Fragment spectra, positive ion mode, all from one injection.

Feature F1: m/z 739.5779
95.085: 3 "C7H11+"
109.101: 2 "C8H13+"
437.358: 2 "C25H50NaO4+"
439.375: 8 "C27H51O4+"
459.341: 3 "C27H48NaO4+"
461.357: 6 "C27H50NaO4+"
489.391: 5
511.372: 6 "C31H52NaO4+"
517.422: 13
539.403: 14 "C33H56NaO4+"
545.452: 4
547.469: 2
567.434: 4 "C35H60NaO4+ (loss of C10H20O2)"
739.579: 100 "C45H80NaO6+ precursor"
ID: Likely formula C45H80O6 ([M+Na]+, ion C45H80NaO6+). RT 64.8 min.

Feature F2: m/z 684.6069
95.085: 19 "C7H11+"
97.101: 4 "C7H13+"
109.101: 18 "C8H13+"
111.116: 3
123.116: 7 "C9H15+"
137.131: 2
165.163: 3
183.173: 20 "C12H23O+"
211.204: 10 "C14H27O+"
257.209: 2
411.344: 2
439.375: 48 "C27H51O4+"
467.406: 100 "C29H55O4+"
495.437: 3
ID: triacylglycerol; TG 38:0; C41H78O6; [M+NH4]+. RT 65.2 min.

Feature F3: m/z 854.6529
93.069: 5 "C7H9+"
95.085: 11 "C7H11+"
107.085: 5 "C8H11+"
109.101: 7 "C8H13+"
121.100: 5 "C9H13+"
123.116: 5 "C9H15+"
163.147: 5 "C12H19+"
184.072: 100 "C5H15NO4P+"
185.076: 11
186.077: 4
332.293: 4 "C22H38NO+"
425.397: 7 "C27H53O3+"
671.608: 5
713.639: 95 "C47H85O4+ (loss of C2H8NO4P)"
ID: Precursor ion composition C49H93NO8P+; no structure assigned. RT 65.2 min.

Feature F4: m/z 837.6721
146.981: 17 "C2H5NaO4P+"
184.072: 13
614.619: 3
632.630: 2
654.612: 100
655.616: 28
778.605: 33 "C44H86NNaO6P+ (loss of C3H9N)"
779.608: 10
837.671: 2 "C47H95N2NaO6P+ precursor"
ID: Likely formula C47H95N2O6P ([M+Na]+, ion C47H95N2NaO6P+). RT 65.4 min.

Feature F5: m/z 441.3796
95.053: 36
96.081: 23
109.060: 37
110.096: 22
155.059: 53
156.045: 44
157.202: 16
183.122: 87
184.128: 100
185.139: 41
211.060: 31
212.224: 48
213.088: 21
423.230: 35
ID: Unknown. RT 65.4 min.

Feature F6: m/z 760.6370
184.020: 22
269.224: 5 "C20H29+"
287.196: 15
439.373: 100
487.379: 6
493.424: 14 "C31H57O4+"
515.426: 11 "C30H59O6+"
543.441: 11
547.470: 5 "C35H63O4+"
571.482: 12
575.472: 9
725.643: 4
742.931: 4
743.615: 49 "C47H83O6+ (loss of NH3)"
ID: Lipid: TG 44:4 (C47H82O6, [M+NH4]+). RT 65.7 min.

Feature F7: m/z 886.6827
91.054: 100 "C7H7+"
93.069: 59 "C7H9+"
95.085: 69 "C7H11+"
105.069: 60 "C8H9+"
107.085: 31 "C8H11+"
109.101: 47 "C8H13+"
117.069: 56 "C9H9+"
119.085: 59 "C9H11+"
129.069: 37 "C10H9+"
131.085: 84 "C10H11+"
133.100: 37 "C10H13+"
145.100: 47 "C11H13+"
159.116: 41 "C12H15+"
184.072: 31
ID: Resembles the [M+NH4]+ spectrum of TG 58:11 (m/z 942.7545); the precursor differs by -C4H8. So [M+NH4]+ of C57H88O6. Suggests C4H8 fewer (shorter chain). RT 65.8 min.

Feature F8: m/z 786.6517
91.054: 7 "C7H7+"
93.070: 7 "C7H9+"
95.085: 19 "C7H11+"
109.101: 14 "C8H13+"
119.085: 7 "C9H11+"
121.101: 9 "C9H13+"
133.101: 7 "C10H13+"
184.072: 100
203.178: 7 "C15H23+"
439.376: 20 "C27H51O4+"
465.391: 17 "C29H53O4+"
489.391: 7 "C31H53O4+"
519.438: 25 "C33H59O4+"
569.453: 11 "C37H61O4+"
ID: triacylglycerol; TG 46:5; C49H84O6; [M+NH4]+. RT 65.8 min.

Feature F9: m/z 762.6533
95.085: 49 "C7H11+"
109.101: 29 "C8H13+"
121.100: 21 "C9H13+"
123.116: 18 "C9H15+"
135.116: 18 "C10H15+"
155.142: 20 "C10H19O+"
184.072: 75
237.220: 13 "C16H29O+"
263.235: 17 "C18H31O+"
465.391: 100 "C29H53O4+"
491.406: 70 "C31H55O4+"
519.437: 35 "C33H59O4+"
545.453: 37 "C35H61O4+"
573.484: 62 "C37H65O4+ (loss of C10H23NO2)"
ID: Level 3: TG 44:3 | C47H84O6 | [M+NH4]+. RT 66.0 min.

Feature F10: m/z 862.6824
91.054: 26 "C7H7+"
93.069: 26 "C7H9+"
95.085: 45 "C7H11+"
105.069: 17 "C8H9+"
107.085: 24 "C8H11+"
109.101: 33 "C8H13+"
119.085: 25 "C9H11+"
121.100: 32 "C9H13+"
131.085: 23 "C10H11+"
133.100: 21 "C10H13+"
135.116: 20 "C10H15+"
517.422: 100 "C33H57O4+"
567.436: 19 "C37H59O4+"
645.483: 18 "C43H65O4+"
ID: Lipid: TG 52:9 (C55H88O6, [M+NH4]+). RT 66.0 min.

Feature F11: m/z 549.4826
95.085: 19 "C7H11+"
97.101: 8 "C7H13+"
109.101: 12 "C8H13+"
111.116: 5 "C8H15+"
121.100: 8 "C9H13+"
123.116: 10 "C9H15+"
135.116: 8 "C10H15+"
137.132: 5 "C10H17+"
211.204: 6 "C14H27O+"
219.209: 3 "C16H27+"
237.220: 7 "C16H29O+"
239.234: 5
265.251: 5 "C18H33O+"
549.484: 100 "C35H65O4+ precursor"
ID: Likely formula C35H66O5 ([M+H-H2O]+, ion C35H65O4+). Likely class: Glycerolipids. RT 66.2 min.

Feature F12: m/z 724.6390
364.227: 7
411.335: 4
425.350: 7
439.361: 44
453.369: 7
465.391: 9 "C29H53O4+"
467.391: 5
479.434: 28
481.468: 3
493.466: 5
507.438: 100 "C32H59O4+"
521.463: 9
535.469: 37 "C34H63O4+ (loss of C10H23NO2)"
707.612: 13 "C44H83O6+ (loss of NH3)"
ID: The ion is C44H86NO6+. Likely class: Glycerolipids. RT 66.2 min.

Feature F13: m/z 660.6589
95.085: 1
121.100: 1
252.267: 8 "C17H34N+"
264.267: 67 "C18H34N+"
280.298: 12 "C19H38N+"
282.277: 12 "C18H36NO+"
292.298: 100 "C20H38N+"
310.308: 19 "C20H40NO+"
368.386: 2
396.418: 2
642.651: 2
660.659: 2 "C44H86NO2+ precursor"
ID: Fragments are those of a ceramide. Mass fits Cer 44:1;O2, C44H87NO3, as [M+H-H2O]+. RT 66.5 min.

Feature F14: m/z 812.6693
91.054: 10 "C7H7+"
95.085: 27 "C7H11+"
105.069: 8 "C8H9+"
109.101: 15 "C8H13+"
119.085: 9 "C9H11+"
131.085: 10 "C10H11+"
145.100: 8 "C11H13+"
155.142: 14 "C10H19O+"
184.072: 8
467.406: 100 "C29H55O4+"
539.406: 17 "C35H55O4+"
567.437: 9 "C37H59O4+"
595.469: 9 "C39H63O4+"
623.500: 12 "C41H67O4+ (loss of C10H23NO2)"
ID: Level 3: TG 48:6 | C51H86O6 | [M+NH4]+. RT 66.6 min.

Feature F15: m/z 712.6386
95.085: 17 "C7H11+"
97.101: 4 "C7H13+"
109.101: 14 "C8H13+"
111.116: 3
123.116: 6 "C9H15+"
137.132: 3
183.173: 12 "C12H23O+"
193.194: 2
211.204: 15 "C14H27O+"
257.209: 2
285.241: 1
439.376: 10 "C27H51O4+"
467.406: 100 "C29H55O4+"
495.437: 71 "C31H59O4+"
ID: [M+NH4]+ of TG 40:0, C43H82O6 (rule-based lipid annotation). RT 66.6 min.

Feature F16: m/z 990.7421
91.054: 100 "C7H7+"
93.069: 75 "C7H9+"
95.085: 47 "C7H11+"
105.069: 75 "C8H9+"
107.085: 42 "C8H11+"
117.069: 63 "C9H9+"
119.085: 66 "C9H11+"
121.100: 57 "C9H13+"
129.069: 35 "C10H9+"
131.085: 75 "C10H11+"
133.100: 57 "C10H13+"
145.100: 53 "C11H13+"
159.116: 37 "C12H15+"
645.482: 39 "C43H65O4+"
ID: Likely formula C65H96O6 ([M+NH4]+, ion C65H100NO6+). Likely class: Glycerolipids. RT 67.0 min.

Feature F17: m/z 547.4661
93.069: 10 "C7H9+"
95.085: 68 "C7H11+"
97.101: 15 "C7H13+"
107.085: 9 "C8H11+"
109.101: 47 "C8H13+"
111.116: 9 "C8H15+"
121.100: 18 "C9H13+"
123.116: 31 "C9H15+"
135.116: 12 "C10H15+"
137.132: 14 "C10H17+"
149.132: 9 "C11H17+"
211.204: 21 "C14H27O+"
263.235: 26 "C18H31O+"
547.468: 100 "C35H63O4+ precursor"
ID: Likely formula C35H64O5 ([M+H-H2O]+, ion C35H63O4+). Likely class: Glycerolipids. RT 67.1 min.

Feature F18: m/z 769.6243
95.085: 3 "C7H11+"
109.101: 3 "C8H13+"
123.116: 2 "C9H15+"
183.173: 2 "C12H23O+"
184.072: 2 "C9H12O4+•"
263.236: 2 "C18H31O+"
467.406: 12
489.388: 9 "C29H54NaO4+"
519.438: 12
541.419: 13 "C33H58NaO4+"
547.468: 13
569.450: 14 "C35H62NaO4+"
575.499: 2
769.627: 100 "C47H86NaO6+ precursor"
ID: Likely formula C47H86O6 ([M+Na]+, ion C47H86NaO6+). Likely class: Glycerolipids. RT 67.1 min.

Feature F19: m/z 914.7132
91.054: 96 "C7H7+"
93.069: 60 "C7H9+"
95.085: 82 "C7H11+"
105.069: 63 "C8H9+"
109.101: 50 "C8H13+"
117.069: 60 "C9H9+"
119.085: 65 "C9H11+"
131.085: 90 "C10H11+"
133.100: 55 "C10H13+"
145.100: 78 "C11H13+"
201.162: 62 "C15H21+"
285.240: 100 "C17H33O3+"
569.453: 74 "C37H61O4+"
595.468: 81 "C39H63O4+"
ID: [M+NH4]+ of TG 56:11, C59H92O6 (rule-based lipid annotation). Only the total of carbons and double bonds is known. RT 67.1 min.

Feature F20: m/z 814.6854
95.085: 22 "C7H11+"
109.101: 12 "C8H13+"
119.085: 9 "C9H11+"
121.100: 10 "C9H13+"
131.085: 10 "C10H11+"
184.072: 100
185.076: 10
201.163: 9 "C15H21+"
203.178: 9 "C15H23+"
467.406: 23 "C29H55O4+"
493.422: 25 "C31H57O4+"
541.422: 13 "C35H57O4+"
547.467: 12 "C35H63O4+"
625.513: 13 "C41H69O4+ (loss of C10H23NO2)"
ID: [M+NH4]+ of TG 48:5, C51H88O6 (rule-based lipid annotation). Sum composition; the individual chains are not resolved. RT 67.1 min.

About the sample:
Organism or sample type: Mus musculus
Study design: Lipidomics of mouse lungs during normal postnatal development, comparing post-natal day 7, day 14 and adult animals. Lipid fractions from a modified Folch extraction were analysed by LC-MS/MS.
Sample metadata: strain: C57BL/6J; material: lung; method: LC-MS/MS lipidomics, HSS T3 column, Velos Orbitrap, positive mode
Data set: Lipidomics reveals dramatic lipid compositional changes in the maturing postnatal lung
